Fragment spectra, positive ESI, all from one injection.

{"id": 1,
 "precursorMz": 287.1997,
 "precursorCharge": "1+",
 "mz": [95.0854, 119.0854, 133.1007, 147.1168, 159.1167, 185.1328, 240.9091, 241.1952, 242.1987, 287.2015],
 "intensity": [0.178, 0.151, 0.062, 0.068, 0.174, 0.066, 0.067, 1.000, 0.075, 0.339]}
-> The ion is C19H27O2+. (p = 1.00). Elutes at 348 s.
Fragment ions: 95.0854: C7H11+ (loss of C12H16O2); 119.0854: C9H11+ (loss of C10H16O2); 133.1007: C10H13+ (loss of C9H14O2); 147.1168: C11H15+ (loss of C8H12O2); 159.1167: C12H15+ (loss of C7H12O2); 185.1328: C14H17+ (loss of C5H10O2); 241.1952: C18H25+ (loss of CH2O2); 287.2015: C19H27O2+ (precursor)

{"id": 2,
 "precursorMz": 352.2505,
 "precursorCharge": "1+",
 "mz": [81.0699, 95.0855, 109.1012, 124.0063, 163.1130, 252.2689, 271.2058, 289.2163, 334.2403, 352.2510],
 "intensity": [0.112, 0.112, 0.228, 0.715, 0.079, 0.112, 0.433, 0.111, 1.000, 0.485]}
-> C17H38NO4S+; most likely C17H37NO4S as [M+H]+. No structure assigned. Likely class: Organic sulfonic acids and derivatives. (p = 0.95). Elutes at 340 s.
Candidates for C17H37NO4S [M+H]+, with the chance of each: Capnine, CC(C)CCCCCCCCCCCC(O)C(N)CS(=O)(=O)O: 0.30; CCCCCCCCCCCCCCC(O)C(N)CS(=O)(=O)O (in silico): 0.08; something else: 0.62
Fragment ions: 81.0699: C6H9+; 95.0855: C7H11+; 109.1012: C8H13+; 124.0063: C2H6NO3S+; 252.2689: C17H34N+ (loss of H4O4S); 334.2403: C17H36NO3S+ (loss of H2O); 352.2510: C17H38NO4S+ (precursor)

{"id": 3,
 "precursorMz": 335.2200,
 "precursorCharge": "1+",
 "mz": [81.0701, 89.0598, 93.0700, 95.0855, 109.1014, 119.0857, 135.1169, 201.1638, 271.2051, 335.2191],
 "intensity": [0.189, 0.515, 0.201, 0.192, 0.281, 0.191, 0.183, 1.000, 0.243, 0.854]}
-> Unknown. Elutes at 320 s.

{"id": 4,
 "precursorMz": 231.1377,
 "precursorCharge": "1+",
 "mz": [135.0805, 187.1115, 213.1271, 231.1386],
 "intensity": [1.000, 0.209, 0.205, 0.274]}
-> The ion is C15H19O2+. (p = 0.99). Elutes at 328 s.
Fragment ions: 135.0805: C9H11O+ (loss of C6H8O); 187.1115: C13H15O+ (loss of C2H4O); 213.1271: C15H17O+ (loss of H2O); 231.1386: C15H19O2+ (precursor)

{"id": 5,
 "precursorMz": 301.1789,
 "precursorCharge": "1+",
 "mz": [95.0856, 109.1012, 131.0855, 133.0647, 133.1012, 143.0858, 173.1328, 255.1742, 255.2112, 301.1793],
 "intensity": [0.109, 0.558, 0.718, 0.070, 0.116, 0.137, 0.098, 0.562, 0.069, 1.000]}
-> The ion is C19H25O3+. Likely class: Prenol lipids. (p = 1.00). Elutes at 323 s.
Fragment ions: 95.0856: C7H11+; 109.1012: C8H13+ (loss of C11H12O3); 131.0855: C10H11+ (loss of C9H14O3); 133.0647: C9H9O+ (loss of C10H16O2); 133.1012: C10H13+ (loss of C9H12O3); 143.0858: C11H11+ (loss of C8H14O3); 173.1328: C13H17+ (loss of C6H8O3); 255.1742: C18H23O+ (loss of CH2O2); 301.1793: C19H25O3+ (precursor)

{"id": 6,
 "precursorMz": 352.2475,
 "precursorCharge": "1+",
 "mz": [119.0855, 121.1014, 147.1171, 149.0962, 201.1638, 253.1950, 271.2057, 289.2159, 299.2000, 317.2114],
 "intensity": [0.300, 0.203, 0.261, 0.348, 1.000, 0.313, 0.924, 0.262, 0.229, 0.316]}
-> C20H34NO4+; most likely C20H30O4 as [M+NH4]+. No structure assigned. (p = 0.96). Elutes at 307 s.
Candidates for C20H30O4 [M+NH4]+, with the chance of each: CC12CCC3(C1)C(=O)CC1C(C)(C(=O)O)CCCC1(C)C3C(O)C2: 0.06; CC12CCOC1C1C(=O)CC3C(C)(C(=O)O)CCCC3(C)C1CC2: 0.05; something else: 0.89
Fragment ions: 119.0855: C9H11+; 121.1014: C9H13+; 147.1171: C11H15+; 149.0962: C10H13O+; 201.1638: C15H21+ (loss of C5H13NO4); 253.1950: C19H25+ (loss of CH9NO4); 271.2057: C19H27O+ (loss of CH7NO3); 289.2159: C19H29O2+ (loss of CH5NO2); 299.2000: C20H27O2+ (loss of 2 H2O + NH3); 317.2114: C20H29O3+ (loss of H2O + NH3)

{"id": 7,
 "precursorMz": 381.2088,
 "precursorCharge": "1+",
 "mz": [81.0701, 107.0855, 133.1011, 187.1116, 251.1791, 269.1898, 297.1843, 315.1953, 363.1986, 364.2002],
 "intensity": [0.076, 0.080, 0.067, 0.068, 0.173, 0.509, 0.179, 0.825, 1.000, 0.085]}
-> Best ion formula, uncertain: C21H33O4S+. (p = 0.54). Elutes at 304 s.
Fragment ions: 81.0701: C6H9+; 107.0855: C8H11+; 133.1011: C10H13+; 187.1116: C13H15O+ (loss of C8H18O3S); 251.1791: C19H23+ (loss of C2H10O4S); 269.1898: C19H25O+ (loss of C2H8O3S); 297.1843: C20H25O2+ (loss of CH8O2S); 315.1953: C20H27O3+ (loss of CH6OS); 363.1986: C21H31O3S+ (loss of H2O)

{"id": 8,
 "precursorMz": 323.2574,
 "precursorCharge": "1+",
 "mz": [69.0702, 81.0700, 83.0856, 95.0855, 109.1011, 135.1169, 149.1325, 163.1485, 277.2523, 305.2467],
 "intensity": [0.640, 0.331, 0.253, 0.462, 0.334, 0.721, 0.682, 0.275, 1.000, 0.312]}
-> C20H35O3+; most likely C20H34O3 as [M+H]+. No structure assigned. Likely class: Prenol lipids. (p = 0.87). Elutes at 356 s.
Candidates for C20H34O3 [M+H]+, with the chance of each: Imbricatolic Acid, C=C1CCC2C(C)(C(=O)O)CCCC2(C)C1CCC(C)CCO: 0.13; something else: 0.87
Fragment ions: 69.0702: C5H9+; 81.0700: C6H9+; 83.0856: C6H11+; 95.0855: C7H11+; 109.1011: C8H13+; 135.1169: C10H15+ (loss of C10H20O3); 149.1325: C11H17+ (loss of C9H18O3); 163.1485: C12H19+ (loss of C8H16O3); 277.2523: C19H33O+ (loss of CH2O2); 305.2467: C20H33O2+ (loss of H2O)

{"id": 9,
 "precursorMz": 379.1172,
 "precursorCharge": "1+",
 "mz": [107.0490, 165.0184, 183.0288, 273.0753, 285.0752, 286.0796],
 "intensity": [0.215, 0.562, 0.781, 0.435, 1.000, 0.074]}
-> C22H19O6+; most likely C22H18O6 as [M+H]+. No structure assigned. Likely class: Diarylheptanoids. (p = 1.00). Elutes at 312 s.
Candidates for C22H18O6 [M+H]+, with the chance of each: Phelligrin A, O=C1CC(c2ccc(O)cc2)Oc2cc(O)c(Cc3ccccc3O)c(O)c21: 0.13; O=C1CC(c2ccc(O)cc2)Oc2c(Cc3ccccc3O)c(O)cc(O)c21 (in silico): 0.04; something else: 0.83
Fragment ions: 107.0490: C7H7O+; 165.0184: C8H5O4+; 183.0288: C8H7O5+ (loss of C14H12O); 273.0753: C15H13O5+ (loss of C7H6O); 285.0752: C16H13O5+ (loss of C6H6O)

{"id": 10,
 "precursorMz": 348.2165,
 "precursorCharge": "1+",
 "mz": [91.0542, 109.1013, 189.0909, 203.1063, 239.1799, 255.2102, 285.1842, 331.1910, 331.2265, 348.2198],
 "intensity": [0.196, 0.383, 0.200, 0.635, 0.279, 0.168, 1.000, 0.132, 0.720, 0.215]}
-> C20H30NO4+; most likely C20H26O4 as [M+NH4]+. No structure assigned. Likely class: Prenol lipids. (p = 0.97). Elutes at 311 s.
Candidates for C20H26O4 [M+NH4]+, with the chance of each: CC(C(=O)O)c1ccc2c(c1)CCC1C(C)(C(=O)O)CCCC21C: 0.33; 15-Hydroxy-7-oxodehydroabietic acid, CC(C)(O)c1ccc2c(c1)C(=O)CC1C(C)(C(=O)O)CCCC21C: 0.04; something else: 0.63
Fragment ions: 91.0542: C7H7+; 109.1013: C8H13+; 189.0909: C12H13O2+ (loss of C8H17NO2); 203.1063: C13H15O2+ (loss of C7H15NO2); 239.1799: C18H23+ (loss of C2H7NO4); 255.2102: C19H27+ (loss of CH3NO4); 285.1842: C19H25O2+ (loss of CH5NO2); 331.1910: C20H27O4+ (loss of NH3); 348.2198: C20H30NO4+ (precursor)

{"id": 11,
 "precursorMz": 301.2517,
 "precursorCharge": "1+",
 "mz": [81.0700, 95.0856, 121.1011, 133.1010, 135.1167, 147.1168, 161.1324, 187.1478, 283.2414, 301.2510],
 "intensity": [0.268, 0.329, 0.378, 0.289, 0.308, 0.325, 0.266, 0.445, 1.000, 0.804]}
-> The ion is C21H33O+. Likely class: Steroids and steroid derivatives. (p = 1.00). Elutes at 306 s.
Fragment ions: 81.0700: C6H9+; 95.0856: C7H11+; 121.1011: C9H13+ (loss of C12H20O); 133.1010: C10H13+ (loss of C11H20O); 135.1167: C10H15+ (loss of C11H18O); 147.1168: C11H15+ (loss of C10H18O); 161.1324: C12H17+ (loss of C9H16O); 187.1478: C14H19+ (loss of C7H14O); 283.2414: C21H31+ (loss of H2O); 301.2510: C21H33O+ (precursor)

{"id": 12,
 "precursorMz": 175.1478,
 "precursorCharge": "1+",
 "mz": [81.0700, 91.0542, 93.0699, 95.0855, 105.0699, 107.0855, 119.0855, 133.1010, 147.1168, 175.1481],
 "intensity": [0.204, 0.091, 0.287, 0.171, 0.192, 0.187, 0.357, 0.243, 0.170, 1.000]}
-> The ion is C13H19+. (p = 1.00). Elutes at 309 s.
Fragment ions: 81.0700: C6H9+ (loss of C7H10); 91.0542: C7H7+ (loss of C6H12); 93.0699: C7H9+ (loss of C6H10); 95.0855: C7H11+ (loss of C6H8); 105.0699: C8H9+ (loss of C5H10); 107.0855: C8H11+ (loss of C5H8); 119.0855: C9H11+ (loss of C4H8); 133.1010: C10H13+ (loss of C3H6); 147.1168: C11H15+ (loss of C2H4); 175.1481: C13H19+ (precursor)

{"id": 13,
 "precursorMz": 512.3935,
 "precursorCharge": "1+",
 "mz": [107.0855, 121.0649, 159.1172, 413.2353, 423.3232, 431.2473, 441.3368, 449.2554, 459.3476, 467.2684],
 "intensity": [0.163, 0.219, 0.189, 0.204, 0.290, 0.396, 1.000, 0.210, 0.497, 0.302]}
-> C29H54NO6+; most likely C29H50O6 as [M+NH4]+. No structure assigned. Likely class: Steroids and steroid derivatives. (p = 0.98). Elutes at 315 s.
Fragment ions: 107.0855: C8H11+; 121.0649: C8H9O+; 159.1172: C12H15+; 441.3368: C29H45O3+ (loss of H9NO3); 459.3476: C29H47O4+ (loss of 2 H2O + NH3)

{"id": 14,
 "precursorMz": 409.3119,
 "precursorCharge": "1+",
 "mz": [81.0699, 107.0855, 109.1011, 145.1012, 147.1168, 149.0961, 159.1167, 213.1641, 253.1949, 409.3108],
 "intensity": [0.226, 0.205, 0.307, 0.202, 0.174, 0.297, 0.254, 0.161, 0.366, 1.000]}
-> Best ion formula, uncertain: C28H41O2+. Another ion of the same compound would help confirm this. (p = 0.74). Elutes at 355 s.
Fragment ions: 81.0699: C6H9+; 107.0855: C8H11+; 109.1011: C8H13+; 145.1012: C11H13+; 147.1168: C11H15+; 149.0961: C10H13O+; 159.1167: C12H15+; 213.1641: C16H21+ (loss of C12H20O2); 253.1949: C19H25+ (loss of C9H16O2); 409.3108: C28H41O2+ (precursor)

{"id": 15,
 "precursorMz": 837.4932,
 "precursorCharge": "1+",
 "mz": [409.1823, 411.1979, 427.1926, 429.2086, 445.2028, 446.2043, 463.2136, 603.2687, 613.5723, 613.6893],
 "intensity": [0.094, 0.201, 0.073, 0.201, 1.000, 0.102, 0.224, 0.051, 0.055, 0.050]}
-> Unknown. Elutes at 319 s.

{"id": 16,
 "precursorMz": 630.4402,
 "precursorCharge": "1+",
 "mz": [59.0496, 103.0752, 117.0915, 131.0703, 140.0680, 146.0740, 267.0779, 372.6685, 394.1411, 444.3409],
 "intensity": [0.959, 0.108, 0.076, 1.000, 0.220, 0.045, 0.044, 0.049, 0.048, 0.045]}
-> C30H64NO12+; most likely C30H60O12 as [M+NH4]+. No structure assigned. (p = 0.94). Elutes at 313 s.
Candidates for C30H60O12 [M+NH4]+, with the chance of each: CC(O)COC(C)COC(C)COC(C)COC(C)COC(C)COC(C)COC(C)COC(C)COC(C)C(=O)O (in silico): 0.11; CC(O)COC(C)COC(C)COC(C)COC(C)COC(C)COC(C)COC(C)COC(C)COCCC(=O)O: 0.04; something else: 0.85
Fragment ions: 59.0496: C3H7O+; 103.0752: C5H11O2+; 117.0915: C6H13O2+; 131.0703: C6H11O3+

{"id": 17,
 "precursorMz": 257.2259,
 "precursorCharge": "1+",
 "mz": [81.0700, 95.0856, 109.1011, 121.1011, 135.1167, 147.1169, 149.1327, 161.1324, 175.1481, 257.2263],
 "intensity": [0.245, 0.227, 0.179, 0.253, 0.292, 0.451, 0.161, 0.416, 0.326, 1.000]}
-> The ion is C19H29+. Likely class: Steroids and steroid derivatives. (p = 1.00). Elutes at 305 s.
Candidates, with the chance of each: Androstane-3,17-diol, CC12CCC3C(CCC4CC(O)CCC43C)C1CCC2O as [M+H-2H2O]+: 0.17; CC12CCCC1C1CC=C3CC(O)CCC3(C)C1CC2 as [M+H-H2O]+: 0.09; CC12CCCC=C1CCC1C2CCC2(C)C(O)CCC12 as [M+H-H2O]+: 0.09; something else: 0.65
Fragment ions: 81.0700: C6H9+ (loss of C13H20); 95.0856: C7H11+ (loss of C12H18); 109.1011: C8H13+ (loss of C11H16); 121.1011: C9H13+ (loss of C10H16); 135.1167: C10H15+ (loss of C9H14); 147.1169: C11H15+ (loss of C8H14); 149.1327: C11H17+ (loss of C8H12); 161.1324: C12H17+ (loss of C7H12); 175.1481: C13H19+ (loss of C6H10); 257.2263: C19H29+ (precursor)

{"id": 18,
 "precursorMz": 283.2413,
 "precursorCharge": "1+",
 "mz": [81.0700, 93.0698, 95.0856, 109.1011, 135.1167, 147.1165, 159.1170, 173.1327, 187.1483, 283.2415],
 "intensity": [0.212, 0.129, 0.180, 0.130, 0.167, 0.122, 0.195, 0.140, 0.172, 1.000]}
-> The ion is C21H31+. (p = 0.95). Elutes at 306 s.
Candidates for C21H34O2 [M+H-2H2O]+, with the chance of each: C=CC1CCC2C3C(O)CC4CC(O)CCC4(C)C3CCC12C: 0.15; C=CC1CCC2C3CCC4CC(O)CCC4(C)C3CC(O)C12C: 0.09; something else: 0.76
Fragment ions: 81.0700: C6H9+; 93.0698: C7H9+ (loss of C14H22); 95.0856: C7H11+ (loss of C14H20); 109.1011: C8H13+ (loss of C13H18); 135.1167: C10H15+ (loss of C11H16); 147.1165: C11H15+ (loss of C10H16); 159.1170: C12H15+ (loss of C9H16); 173.1327: C13H17+ (loss of C8H14); 187.1483: C14H19+ (loss of C7H12); 283.2415: C21H31+ (precursor)

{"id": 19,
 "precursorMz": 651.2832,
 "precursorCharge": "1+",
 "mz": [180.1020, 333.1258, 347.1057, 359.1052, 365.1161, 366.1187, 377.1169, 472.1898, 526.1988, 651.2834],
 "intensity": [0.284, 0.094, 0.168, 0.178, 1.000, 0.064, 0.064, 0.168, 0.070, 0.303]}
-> Unknown. Elutes at 308 s.

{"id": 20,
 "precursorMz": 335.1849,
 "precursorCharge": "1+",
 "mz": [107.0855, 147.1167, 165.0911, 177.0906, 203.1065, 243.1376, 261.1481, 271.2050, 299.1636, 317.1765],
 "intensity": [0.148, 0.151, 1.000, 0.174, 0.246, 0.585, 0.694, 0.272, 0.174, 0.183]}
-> The ion is C19H27O5+. (p = 1.00). Elutes at 324 s.
Fragment ions: 107.0855: C8H11+; 147.1167: C11H15+ (loss of C8H12O5); 165.0911: C10H13O2+ (loss of C9H14O3); 177.0906: C11H13O2+ (loss of C8H14O3); 203.1065: C13H15O2+ (loss of C6H12O3); 243.1376: C16H19O2+ (loss of C3H8O3); 261.1481: C16H21O3+ (loss of C3H6O2); 299.1636: C19H23O3+ (loss of 2 H2O)

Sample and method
Species: Rattus norvegicus
Mass spectrometer: maXis
Sample metadata: material: feces; method: C18 reverse-phase LC-MS/MS, positive polarity
Study: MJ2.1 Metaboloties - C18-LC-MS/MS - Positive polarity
